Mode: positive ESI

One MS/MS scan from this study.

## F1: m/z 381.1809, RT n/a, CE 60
(213.0661, 999) [C12H9N2O2+]
(185.0711, 22)
-> Ion formula C22H25N2O4+; adduct and structure open.
